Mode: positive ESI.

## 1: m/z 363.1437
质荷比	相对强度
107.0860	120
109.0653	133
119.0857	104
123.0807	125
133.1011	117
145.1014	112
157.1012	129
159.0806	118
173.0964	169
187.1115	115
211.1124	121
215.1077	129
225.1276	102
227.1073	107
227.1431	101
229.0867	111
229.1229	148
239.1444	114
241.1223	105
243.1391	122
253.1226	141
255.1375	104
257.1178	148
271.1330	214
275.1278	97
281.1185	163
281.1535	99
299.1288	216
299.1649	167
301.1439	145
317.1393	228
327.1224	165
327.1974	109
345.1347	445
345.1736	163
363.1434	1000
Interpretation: Composition C19H23O7+; not identified further. Confidence 1.00. It comes off at 284 s.
Fragment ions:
  363.1434 C19H23O7+ (precursor)
  345.1347 C19H21O6+ loss of H2O
  327.1224 C19H19O5+ loss of 2 H2O
  317.1393 C18H21O5+ loss of CH2O2
  301.1439 C18H21O4+ loss of CH2O3
  299.1288 C18H19O4+ loss of CH2O2 + H2O
  281.1185 C18H17O3+ loss of CH6O4
  275.1278 C16H19O4+ loss of C3H4O3
  271.1330 C17H19O3+ loss of C2H4O4
  257.1178 C16H17O3+
  255.1375 C17H19O2+
  253.1226 C17H17O2+
  243.1391 C16H19O2+
  241.1223 C16H17O2+
  239.1444 C17H19O+
  229.1229 C15H17O2+
  229.0867 C14H13O3+
  227.1431 C16H19O+
  227.1073 C15H15O2+
  225.1276 C16H17O+
  215.1077 C14H15O2+
  211.1124 C15H15O+
  187.1115 C13H15O+
  173.0964 C12H13O+
  159.0806 C11H11O+
  157.1012 C12H13+
  145.1014 C11H13+
  133.1011 C10H13+
  123.0807 C8H11O+
  119.0857 C9H11+
  109.0653 C7H9O+
  107.0860 C8H11+

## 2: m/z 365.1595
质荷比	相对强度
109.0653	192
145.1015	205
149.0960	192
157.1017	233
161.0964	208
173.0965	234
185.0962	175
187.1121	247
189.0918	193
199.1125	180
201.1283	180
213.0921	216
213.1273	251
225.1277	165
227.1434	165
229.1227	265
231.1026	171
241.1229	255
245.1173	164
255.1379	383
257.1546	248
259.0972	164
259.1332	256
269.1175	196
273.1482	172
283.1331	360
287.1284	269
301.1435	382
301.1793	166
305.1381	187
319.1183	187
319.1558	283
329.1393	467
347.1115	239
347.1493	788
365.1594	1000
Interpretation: Ion C19H25O7+, likely [M+H]+ of C19H24O7; structure open. Confidence 0.93. It comes off at 303 s.
Fragment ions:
  365.1594 C19H25O7+ (precursor)
  347.1493 C19H23O6+ loss of H2O
  329.1393 C19H21O5+ loss of 2 H2O
  319.1558 C18H23O5+ loss of CH2O2
  319.1183 C17H19O6+ loss of C2H6O
  305.1381 C17H21O5+ loss of C2H4O2
  301.1435 C18H21O4+ loss of CH2O2 + H2O
  287.1284 C17H19O4+ loss of C2H6O3
  283.1331 C18H19O3+ loss of CH6O4
  273.1482 C17H21O3+ loss of C2H4O4
  269.1175 C17H17O3+ loss of C2H8O4
  259.1332 C16H19O3+
  259.0972 C15H15O4+
  257.1546 C17H21O2+
  255.1379 C17H19O2+
  245.1173 C15H17O3+
  241.1229 C16H17O2+
  231.1026 C14H15O3+
  229.1227 C15H17O2+
  227.1434 C16H19O+
  225.1277 C16H17O+
  213.1273 C15H17O+
  213.0921 C14H13O2+
  201.1283 C14H17O+
  199.1125 C14H15O+
  189.0918 C12H13O2+
  187.1121 C13H15O+
  185.0962 C13H13O+
  173.0965 C12H13O+
  161.0964 C11H13O+
  157.1017 C12H13+
  149.0960 C10H13O+
  145.1015 C11H13+
  109.0653 C7H9O+

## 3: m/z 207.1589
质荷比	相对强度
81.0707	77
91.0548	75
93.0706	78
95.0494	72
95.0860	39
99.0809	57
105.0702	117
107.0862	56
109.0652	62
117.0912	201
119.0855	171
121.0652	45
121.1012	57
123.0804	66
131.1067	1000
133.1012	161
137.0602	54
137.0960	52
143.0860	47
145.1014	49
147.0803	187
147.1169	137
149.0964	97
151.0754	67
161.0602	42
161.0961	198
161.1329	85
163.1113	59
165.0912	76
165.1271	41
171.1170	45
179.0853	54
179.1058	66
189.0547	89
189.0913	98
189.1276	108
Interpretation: Ion C10H23O4+, likely [M+H]+ of C10H22O4; structure open. Class: Organooxygen compounds. Confidence 0.99. It comes off at 299 s.
Fragment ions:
  137.0960 C9H13O+ loss of CH10O3
  131.1067 C7H15O2+ loss of C3H8O2
  123.0804 C8H11O+ loss of C2H12O3
  121.1012 C9H13+ loss of CH10O4
  119.0855 C9H11+ loss of CH12O4
  117.0912 C6H13O2+ loss of C4H10O2
  109.0652 C7H9O+ loss of C3H14O3
  107.0862 C8H11+
  105.0702 C8H9+
  99.0809 C6H11O+
  95.0494 C6H7O+
  93.0706 C7H9+
  91.0548 C7H7+
  81.0707 C6H9+

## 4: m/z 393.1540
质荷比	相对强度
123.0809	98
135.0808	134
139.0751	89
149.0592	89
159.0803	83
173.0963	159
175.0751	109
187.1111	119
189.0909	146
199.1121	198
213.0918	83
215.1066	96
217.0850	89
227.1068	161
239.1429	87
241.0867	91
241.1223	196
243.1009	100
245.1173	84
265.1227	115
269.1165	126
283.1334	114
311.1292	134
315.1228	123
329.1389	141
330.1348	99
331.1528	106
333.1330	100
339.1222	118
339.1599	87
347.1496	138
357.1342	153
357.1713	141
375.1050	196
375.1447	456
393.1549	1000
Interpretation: Ion C20H25O8+, likely [M+H]+ of C20H24O8; structure open. Confidence 0.84. It comes off at 272 s.
Fragment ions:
  393.1549 C20H25O8+ (precursor)
  375.1447 C20H23O7+ loss of H2O
  357.1342 C20H21O6+ loss of 2 H2O
  347.1496 C19H23O6+ loss of CH2O2
  339.1222 C20H19O5+ loss of 3 H2O
  333.1330 C18H21O6+ loss of C2H4O2
  329.1389 C19H21O5+ loss of CH2O2 + H2O
  315.1228 C18H19O5+ loss of C2H6O3
  311.1292 C19H19O4+ loss of CH6O4
  283.1334 C18H19O3+
  265.1227 C18H17O2+
  245.1173 C15H17O3+
  241.1223 C16H17O2+
  241.0867 C15H13O3+
  239.1429 C17H19O+
  227.1068 C15H15O2+
  215.1066 C14H15O2+
  213.0918 C14H13O2+
  199.1121 C14H15O+
  189.0909 C12H13O2+
  175.0751 C11H11O2+
  173.0963 C12H13O+
  159.0803 C11H11O+
  149.0592 C9H9O2+
  139.0751 C8H11O2+
  135.0808 C9H11O+
  123.0809 C8H11O+

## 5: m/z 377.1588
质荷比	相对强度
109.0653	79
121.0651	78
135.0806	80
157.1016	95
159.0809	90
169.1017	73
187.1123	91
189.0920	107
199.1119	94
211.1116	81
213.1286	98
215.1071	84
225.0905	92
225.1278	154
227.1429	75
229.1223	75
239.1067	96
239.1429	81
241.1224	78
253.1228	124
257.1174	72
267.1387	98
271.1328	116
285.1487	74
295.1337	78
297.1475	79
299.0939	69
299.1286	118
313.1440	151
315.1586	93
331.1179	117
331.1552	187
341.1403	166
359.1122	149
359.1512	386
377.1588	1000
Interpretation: Ion C20H25O7+, likely [M+H]+ of C20H24O7; structure open. Confidence 0.85. It comes off at 281 s.
Candidates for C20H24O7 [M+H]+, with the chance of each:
  Ailanthone, C=C1C(O)C2(O)OCC34C(CC5C(C)=CC(=O)C(O)C5(C)C23)OC(=O)CC14 (0.46)
  CC1CC23OC(=O)C4C5(O)OC(C)(CC5C)C(=O)C5=CC2C(O)C1(C)OC543 (0.08)
  Shinjudilactone, CC1=CC(=O)C(O)C2(C)C1CC1OC(=O)CC3C(C)C4(O)C(=O)OCC13C42 (0.06)
  something else (0.40)
Fragment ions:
  377.1588 C20H25O7+ (precursor)
  359.1512 C20H23O6+ loss of H2O
  341.1403 C20H21O5+ loss of 2 H2O
  331.1552 C19H23O5+ loss of CH2O2
  331.1179 C18H19O6+ loss of C2H6O
  315.1586 C19H23O4+ loss of CH2O3
  313.1440 C19H21O4+ loss of CH2O2 + H2O
  299.1286 C18H19O4+ loss of C2H6O3
  295.1337 C19H19O3+ loss of CH6O4
  285.1487 C18H21O3+ loss of C2H4O4
  271.1328 C17H19O3+
  267.1387 C18H19O2+
  257.1174 C16H17O3+
  253.1228 C17H17O2+
  241.1224 C16H17O2+
  239.1429 C17H19O+
  239.1067 C16H15O2+
  229.1223 C15H17O2+
  227.1429 C16H19O+
  225.1278 C16H17O+
  225.0905 C15H13O2+
  215.1071 C14H15O2+
  213.1286 C15H17O+
  211.1116 C15H15O+
  199.1119 C14H15O+
  189.0920 C12H13O2+
  187.1123 C13H15O+
  169.1017 C13H13+
  159.0809 C11H11O+
  157.1016 C12H13+
  135.0806 C9H11O+
  121.0651 C8H9O+
  109.0653 C7H9O+

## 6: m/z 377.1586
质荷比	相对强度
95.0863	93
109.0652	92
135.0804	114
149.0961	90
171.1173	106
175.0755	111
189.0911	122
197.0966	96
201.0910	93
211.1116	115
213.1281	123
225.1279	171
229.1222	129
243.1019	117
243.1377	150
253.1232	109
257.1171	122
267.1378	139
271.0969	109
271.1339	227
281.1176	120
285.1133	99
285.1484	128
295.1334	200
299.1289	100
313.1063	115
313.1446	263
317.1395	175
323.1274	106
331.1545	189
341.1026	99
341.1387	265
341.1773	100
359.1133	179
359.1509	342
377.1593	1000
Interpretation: Composition C20H25O7+; not identified further. Confidence 1.00. It comes off at 292 s.
Fragment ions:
  377.1593 C20H25O7+ (precursor)
  359.1509 C20H23O6+ loss of H2O
  341.1387 C20H21O5+ loss of 2 H2O
  331.1545 C19H23O5+ loss of CH2O2
  323.1274 C20H19O4+ loss of 3 H2O
  317.1395 C18H21O5+ loss of C2H4O2
  313.1446 C19H21O4+ loss of CH2O2 + H2O
  299.1289 C18H19O4+ loss of C2H6O3
  295.1334 C19H19O3+ loss of CH6O4
  285.1484 C18H21O3+ loss of C2H4O4
  285.1133 C17H17O4+ loss of C3H8O3
  281.1176 C18H17O3+ loss of C2H8O4
  271.1339 C17H19O3+
  271.0969 C16H15O4+
  267.1378 C18H19O2+
  257.1171 C16H17O3+
  253.1232 C17H17O2+
  243.1377 C16H19O2+
  243.1019 C15H15O3+
  229.1222 C15H17O2+
  225.1279 C16H17O+
  213.1281 C15H17O+
  211.1116 C15H15O+
  201.0910 C13H13O2+
  197.0966 C14H13O+
  189.0911 C12H13O2+
  175.0755 C11H11O2+
  171.1173 C13H15+
  149.0961 C10H13O+
  135.0804 C9H11O+
  109.0652 C7H9O+
  95.0863 C7H11+

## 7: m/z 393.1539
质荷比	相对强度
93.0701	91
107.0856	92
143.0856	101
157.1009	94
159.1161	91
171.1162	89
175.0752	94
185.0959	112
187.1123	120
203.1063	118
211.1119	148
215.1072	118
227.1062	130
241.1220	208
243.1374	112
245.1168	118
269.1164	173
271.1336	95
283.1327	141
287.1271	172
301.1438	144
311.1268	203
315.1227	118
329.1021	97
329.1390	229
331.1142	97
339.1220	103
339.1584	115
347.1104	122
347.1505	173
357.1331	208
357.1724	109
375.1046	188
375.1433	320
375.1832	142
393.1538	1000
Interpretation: Composition C20H25O8+; not identified further. Confidence 1.00. It comes off at 283 s.
Candidates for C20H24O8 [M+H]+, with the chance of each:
  CC1C(=O)OC2CC34C5CC(C(C)(C)C)C36CC(=O)OC6OC4(C(=O)O5)C21O (0.08)
  CC1C(=O)OC2C1C13OC4OC(=O)CC45C(C(C)(C)C)CC(OC1=O)C35C2O (0.04)
  something else (0.88)
Fragment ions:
  393.1538 C20H25O8+ (precursor)
  375.1433 C20H23O7+ loss of H2O
  357.1331 C20H21O6+ loss of 2 H2O
  347.1505 C19H23O6+ loss of CH2O2
  339.1220 C20H19O5+ loss of 3 H2O
  329.1390 C19H21O5+ loss of CH2O2 + H2O
  329.1021 C18H17O6+ loss of C2H8O2
  315.1227 C18H19O5+ loss of C2H6O3
  301.1438 C18H21O4+ loss of C2H4O4
  283.1327 C18H19O3+
  271.1336 C17H19O3+
  245.1168 C15H17O3+
  241.1220 C16H17O2+
  227.1062 C15H15O2+
  215.1072 C14H15O2+
  211.1119 C15H15O+
  203.1063 C13H15O2+
  187.1123 C13H15O+
  185.0959 C13H13O+
  175.0752 C11H11O2+
  157.1009 C12H13+
  143.0856 C11H11+
  107.0856 C8H11+
  93.0701 C7H9+

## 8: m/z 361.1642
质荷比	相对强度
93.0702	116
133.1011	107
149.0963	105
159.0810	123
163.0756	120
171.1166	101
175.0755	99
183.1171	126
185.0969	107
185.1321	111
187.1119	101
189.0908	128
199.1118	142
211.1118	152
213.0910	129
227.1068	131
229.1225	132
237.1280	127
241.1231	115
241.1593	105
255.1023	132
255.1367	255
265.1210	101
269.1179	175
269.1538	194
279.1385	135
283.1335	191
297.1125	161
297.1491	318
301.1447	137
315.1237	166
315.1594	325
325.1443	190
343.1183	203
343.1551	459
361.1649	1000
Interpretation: Composition C20H25O6+; not identified further. Confidence 1.00. It comes off at 310 s.
Fragment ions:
  361.1649 C20H25O6+ (precursor)
  343.1551 C20H23O5+ loss of H2O
  325.1443 C20H21O4+ loss of 2 H2O
  315.1594 C19H23O4+ loss of CH2O2
  315.1237 C18H19O5+ loss of C2H6O
  301.1447 C18H21O4+ loss of C2H4O2
  297.1491 C19H21O3+ loss of CH2O2 + H2O
  297.1125 C18H17O4+ loss of C2H8O2
  283.1335 C18H19O3+ loss of C2H6O3
  279.1385 C19H19O2+ loss of CH6O4
  269.1538 C18H21O2+ loss of C2H4O4
  269.1179 C17H17O3+ loss of C3H8O3
  255.1023 C16H15O3+
  241.1593 C17H21O+
  241.1231 C16H17O2+
  237.1280 C17H17O+
  229.1225 C15H17O2+
  227.1068 C15H15O2+
  213.0910 C14H13O2+
  211.1118 C15H15O+
  199.1118 C14H15O+
  189.0908 C12H13O2+
  187.1119 C13H15O+
  185.1321 C14H17+
  185.0969 C13H13O+
  183.1171 C14H15+
  175.0755 C11H11O2+
  171.1166 C13H15+
  163.0756 C10H11O2+
  159.0810 C11H11O+
  149.0963 C10H13O+
  133.1011 C10H13+
  93.0702 C7H9+

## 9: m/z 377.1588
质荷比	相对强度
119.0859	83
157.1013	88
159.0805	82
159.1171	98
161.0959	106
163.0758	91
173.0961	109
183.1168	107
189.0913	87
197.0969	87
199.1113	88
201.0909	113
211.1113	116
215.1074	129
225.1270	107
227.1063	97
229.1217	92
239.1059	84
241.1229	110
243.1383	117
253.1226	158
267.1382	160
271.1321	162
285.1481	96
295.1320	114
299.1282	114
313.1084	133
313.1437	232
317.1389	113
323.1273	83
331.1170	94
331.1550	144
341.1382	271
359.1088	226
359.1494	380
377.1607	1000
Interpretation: Composition C20H25O7+; not identified further. Confidence 1.00. It comes off at 286 s.
Fragment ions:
  377.1607 C20H25O7+ (precursor)
  359.1494 C20H23O6+ loss of H2O
  341.1382 C20H21O5+ loss of 2 H2O
  331.1550 C19H23O5+ loss of CH2O2
  331.1170 C18H19O6+ loss of C2H6O
  323.1273 C20H19O4+ loss of 3 H2O
  317.1389 C18H21O5+ loss of C2H4O2
  313.1437 C19H21O4+ loss of CH2O2 + H2O
  313.1084 C18H17O5+ loss of C2H8O2
  299.1282 C18H19O4+ loss of C2H6O3
  285.1481 C18H21O3+ loss of C2H4O4
  267.1382 C18H19O2+
  253.1226 C17H17O2+
  243.1383 C16H19O2+
  241.1229 C16H17O2+
  227.1063 C15H15O2+
  225.1270 C16H17O+
  215.1074 C14H15O2+
  211.1113 C15H15O+
  201.0909 C13H13O2+
  199.1113 C14H15O+
  197.0969 C14H13O+
  189.0913 C12H13O2+
  183.1168 C14H15+
  173.0961 C12H13O+
  163.0758 C10H11O2+
  161.0959 C11H13O+
  159.1171 C12H15+
  159.0805 C11H11O+
  157.1013 C12H13+
  119.0859 C9H11+

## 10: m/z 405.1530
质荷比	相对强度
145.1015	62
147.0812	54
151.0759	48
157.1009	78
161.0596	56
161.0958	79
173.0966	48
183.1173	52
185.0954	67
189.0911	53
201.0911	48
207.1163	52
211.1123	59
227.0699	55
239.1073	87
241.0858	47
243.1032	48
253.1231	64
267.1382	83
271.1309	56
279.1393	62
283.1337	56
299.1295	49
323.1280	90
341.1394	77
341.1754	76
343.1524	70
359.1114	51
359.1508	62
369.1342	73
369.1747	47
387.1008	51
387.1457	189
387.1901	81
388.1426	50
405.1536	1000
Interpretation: Best ion formula, uncertain: C21H25O8+. Confidence 0.86. It comes off at 272 s.
Fragment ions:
  405.1536 C21H25O8+ (precursor)
  387.1457 C21H23O7+ loss of H2O
  369.1342 C21H21O6+ loss of 2 H2O
  359.1508 C20H23O6+ loss of CH2O2
  341.1394 C20H21O5+ loss of CH2O2 + H2O
  323.1280 C20H19O4+ loss of CH6O4
  299.1295 C18H19O4+
  283.1337 C18H19O3+
  279.1393 C19H19O2+
  267.1382 C18H19O2+
  253.1231 C17H17O2+
  243.1032 C15H15O3+
  241.0858 C15H13O3+
  239.1073 C16H15O2+
  227.0699 C14H11O3+
  211.1123 C15H15O+
  201.0911 C13H13O2+
  189.0911 C12H13O2+
  183.1173 C14H15+
  173.0966 C12H13O+
  161.0958 C11H13O+
  161.0596 C10H9O2+
  157.1009 C12H13+
  151.0759 C9H11O2+
  147.0812 C10H11O+
  145.1015 C11H13+

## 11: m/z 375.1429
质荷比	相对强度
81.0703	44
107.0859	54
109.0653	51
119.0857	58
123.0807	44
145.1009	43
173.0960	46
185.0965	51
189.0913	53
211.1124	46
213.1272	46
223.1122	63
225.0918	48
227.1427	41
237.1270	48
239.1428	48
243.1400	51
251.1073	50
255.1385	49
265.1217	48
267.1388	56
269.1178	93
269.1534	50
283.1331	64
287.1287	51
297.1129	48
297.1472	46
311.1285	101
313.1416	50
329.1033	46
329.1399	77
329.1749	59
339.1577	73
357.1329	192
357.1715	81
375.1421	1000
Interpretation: Unassigned. It comes off at 307 s.

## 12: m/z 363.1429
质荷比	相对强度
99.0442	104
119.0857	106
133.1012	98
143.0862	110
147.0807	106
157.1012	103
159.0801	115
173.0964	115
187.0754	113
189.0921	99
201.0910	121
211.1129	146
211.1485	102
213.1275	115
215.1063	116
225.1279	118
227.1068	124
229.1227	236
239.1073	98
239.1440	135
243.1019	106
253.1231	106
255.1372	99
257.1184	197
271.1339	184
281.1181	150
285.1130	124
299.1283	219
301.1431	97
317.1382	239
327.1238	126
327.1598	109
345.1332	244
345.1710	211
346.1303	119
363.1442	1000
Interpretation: Composition C19H23O7+; not identified further. Confidence 1.00. It comes off at 272 s.
Fragment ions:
  363.1442 C19H23O7+ (precursor)
  345.1332 C19H21O6+ loss of H2O
  327.1238 C19H19O5+ loss of 2 H2O
  317.1382 C18H21O5+ loss of CH2O2
  301.1431 C18H21O4+ loss of CH2O3
  299.1283 C18H19O4+ loss of CH2O2 + H2O
  285.1130 C17H17O4+ loss of C2H6O3
  281.1181 C18H17O3+ loss of CH6O4
  271.1339 C17H19O3+ loss of C2H4O4
  257.1184 C16H17O3+
  253.1231 C17H17O2+
  243.1019 C15H15O3+
  239.1440 C17H19O+
  239.1073 C16H15O2+
  229.1227 C15H17O2+
  227.1068 C15H15O2+
  225.1279 C16H17O+
  215.1063 C14H15O2+
  213.1275 C15H17O+
  211.1485 C16H19+
  211.1129 C15H15O+
  201.0910 C13H13O2+
  189.0921 C12H13O2+
  187.0754 C12H11O2+
  173.0964 C12H13O+
  159.0801 C11H11O+
  157.1012 C12H13+
  147.0807 C10H11O+
  143.0862 C11H11+
  133.1012 C10H13+
  119.0857 C9H11+
  99.0442 C5H7O2+

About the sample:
Source given for the study: environmental samples
MS platform: Q Exactive
Preparation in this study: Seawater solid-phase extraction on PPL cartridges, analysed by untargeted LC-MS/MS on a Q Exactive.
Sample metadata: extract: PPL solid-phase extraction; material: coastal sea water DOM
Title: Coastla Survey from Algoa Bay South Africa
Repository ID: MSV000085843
